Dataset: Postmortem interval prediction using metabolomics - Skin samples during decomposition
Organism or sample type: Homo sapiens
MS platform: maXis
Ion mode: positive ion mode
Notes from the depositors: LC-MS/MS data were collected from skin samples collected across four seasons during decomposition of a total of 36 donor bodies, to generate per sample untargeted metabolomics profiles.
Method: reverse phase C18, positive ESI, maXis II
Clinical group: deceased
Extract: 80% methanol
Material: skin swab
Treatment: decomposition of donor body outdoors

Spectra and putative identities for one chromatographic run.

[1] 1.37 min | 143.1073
85.0662  3.86 [C5H9O+]
97.1028  5.87 [C7H13+]
101.0329  2.26
107.0870  14.18 [C8H11+]
108.0872  2.70
125.0403  1.53
125.0640  4.08
125.0957  41.82 [C8H13O+]
126.0875  1.75
126.1051  1.82
143.1067  100.00 [C8H15O2+ (precursor)]
Identity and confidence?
C8H15O2+; most likely C8H14O2 as [M+H]+. No structure assigned. Likely class: Lactones.
Ranked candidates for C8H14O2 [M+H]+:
CCCC1CCCC(=O)O1 (20%)
gamma-Octanolactone, CCCCC1CCC(=O)O1 (12%)
something else (68%)

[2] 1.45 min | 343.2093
104.9881  2.21
105.0349  11.87 [C7H5O+]
162.9775  1.15
163.0741  49.68
164.0802  9.56
169.0746  2.57
181.0459  2.88
181.0778  7.31
183.0607  10.14
183.0985  100.00 [C8H16NaO3+]
184.0833  4.30
184.1030  3.94
185.0716  1.73
200.8462  1.59
216.0374  1.59
245.0598  3.06
337.2234  2.04
339.2068  2.04
What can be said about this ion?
Ion formula C16H32NaO6+; adduct and structure open.

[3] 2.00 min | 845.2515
123.0340  2.45
139.0391  9.30 [C7H7O3+]
165.0090  1.98
165.0512  5.62
166.0419  2.03
169.0509  2.25
207.0670  5.59 [C11H11O4+]
245.0801  2.78
271.0713  1.81
273.0774  2.37
291.0828  100.00
292.0275  2.48
292.0614  5.18
292.0903  13.46
293.0888  4.65 [C11H17O9+]
334.1132  1.86
423.1260  22.45
424.1228  6.34
What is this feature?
Ion formula C40H45O20+; adduct and structure open. Likely class: Flavonoids.
Ranked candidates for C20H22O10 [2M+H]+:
Oc1ccc(C2Oc3cc(OC4OCC(O)C(O)C4O)cc(O)c3CC2O)cc1O (30%)
OCC1OC(Oc2cc(O)c3c(c2)OC(c2ccc(O)c(O)c2)C(O)C3)C(O)C1O (8%)
something else (62%)

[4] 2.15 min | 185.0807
79.0541  2.50 [C6H7+]
95.0500  2.54 [C6H7O+]
97.0340  2.34
98.0572  2.66
125.0587  3.65 [C7H9O2+]
139.0103  2.58
143.0015  3.33
149.0583  2.82 [C9H9O2+]
153.0339  3.25
153.0557  16.15 [C8H9O3+]
154.0632  4.01
159.9646  2.14
167.0708  2.66 [C9H11O3+]
167.0986  4.68
169.0857  2.82
170.0603  4.88
183.0597  2.06
185.0790  100.00 [C9H13O4+ (precursor)]
What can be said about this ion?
Ion formula C9H13O4+; adduct and structure open. May be an in-source fragment.

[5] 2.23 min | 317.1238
149.0586  100.00 [C9H9O2+]
150.0631  20.19
167.0666  17.31
170.0650  10.30
181.0874  15.28 [C10H13O3+]
182.0594  13.85
185.0628  14.18
185.0903  9.55
194.0556  59.81
197.0815  52.20 [C10H13O4+]
198.0898  12.33
209.0779  78.27
210.0860  10.72
227.0931  41.31 [C11H15O5+]
251.0944  17.82
263.0902  25.00 [C14H15O5+]
281.1037  71.63 [C14H17O6+]
299.1263  12.08
Best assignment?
Ion formula C14H21O8+; adduct and structure open. May be an in-source fragment.

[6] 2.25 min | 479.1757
133.0501  19.30 [C5H9O4+]
167.0708  12.57 [C9H11O3+]
182.0542  15.92
185.0801  86.18 [C9H13O4+]
194.0584  24.34
197.0787  51.95
209.0784  84.91
210.0828  17.04
227.0905  100.00 [C11H15O5+]
228.0954  16.10
251.0872  19.68
251.1250  17.19
263.0927  15.44 [C14H15O5+]
281.1014  96.04 [C14H17O6+]
282.1066  16.33
299.1083  25.81
311.1142  25.10 [C15H19O7+]
317.1239  16.58
What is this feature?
[M+H]+ of C20H30O13. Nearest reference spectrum Kelampayoside A, COc1cc(OC2OC(COC3OCC(O)(CO)C3O)C(O)C(O)C2O)cc(OC)c1OC; the fit is partial, so an isomer is as likely. Compound class: Organic oxygen compounds > Organooxygen compounds.

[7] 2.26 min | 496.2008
115.0347  7.25
133.0471  8.89
179.0664  6.04
185.0812  100.00 [C9H13O4+]
186.0863  9.24
209.0736  7.89
227.0887  17.20
251.1230  6.61
266.1194  6.61 [C17H16NO2+]
275.0975  6.32 [C8H19O10+]
281.0750  6.90
281.1061  7.82
299.1128  16.14 [C14H19O7+]
317.1285  23.45
318.1249  7.32
337.1075  15.49
347.1017  6.18
347.1275  8.03
What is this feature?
Ion formula C20H34NO13+; adduct and structure open.

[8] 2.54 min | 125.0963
107.0656  5.58
107.0852  41.16 [C8H11+]
108.0913  10.89
120.9833  7.04
125.0956  100.00 [C8H13O+ (precursor)]
What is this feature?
C8H13O+; most likely C8H12O as [M+H]+. No structure assigned.

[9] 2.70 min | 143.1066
81.0581  4.04
81.0797  1.52
83.0843  10.33 [C6H11+]
97.0640  3.18
97.1018  47.61 [C7H13+]
98.1007  3.24
107.0836  14.31
124.0794  4.17
125.0594  4.70
125.0965  100.00 [C8H13O+]
126.0985  15.30
143.1059  63.53 [C8H15O2+ (precursor)]
Identity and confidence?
C8H15O2+; most likely C8H14O2 as [M+H]+. No structure assigned. Likely class: Lactones.
Ranked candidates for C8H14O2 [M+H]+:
CCCC1CCCC(=O)O1 (15%)
gamma-Octanolactone, CCCCC1CCC(=O)O1 (12%)
something else (73%)

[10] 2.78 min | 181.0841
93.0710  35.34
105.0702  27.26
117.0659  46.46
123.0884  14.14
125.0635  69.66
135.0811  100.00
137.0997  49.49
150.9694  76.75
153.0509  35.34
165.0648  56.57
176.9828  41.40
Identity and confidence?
Unknown.

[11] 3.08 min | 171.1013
79.0531  1.46
81.0591  1.95
83.0865  7.35 [C6H11+]
93.0729  2.89
97.0998  58.98 [C7H13+]
98.1035  5.35
101.0990  5.94
107.0297  1.92
107.0847  8.21 [C8H11+]
125.0183  1.70
125.0405  1.84
125.0961  100.00 [C8H13O+]
126.0959  6.84
135.0801  6.81 [C9H11O+]
143.1071  13.75 [C8H15O2+]
144.1003  1.59
153.0882  6.67
171.0989  9.86
Best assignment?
Ion formula C9H15O3+; adduct and structure open.

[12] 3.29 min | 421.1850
105.0338  15.12 [C7H5O+]
106.0369  1.02
124.0529  1.24
149.0170  2.37
149.0598  96.92 [C9H9O2+]
150.0396  2.02
150.0638  9.28
180.9863  1.50
210.1088  1.18
211.0965  100.00 [C11H15O4+]
212.0979  11.09
213.1179  1.93
233.0561  1.81
233.0825  2.47
304.0370  1.02
419.2123  1.52
What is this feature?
Ion formula C22H29O8+; adduct and structure open. Likely class: Benzene and substituted derivatives.
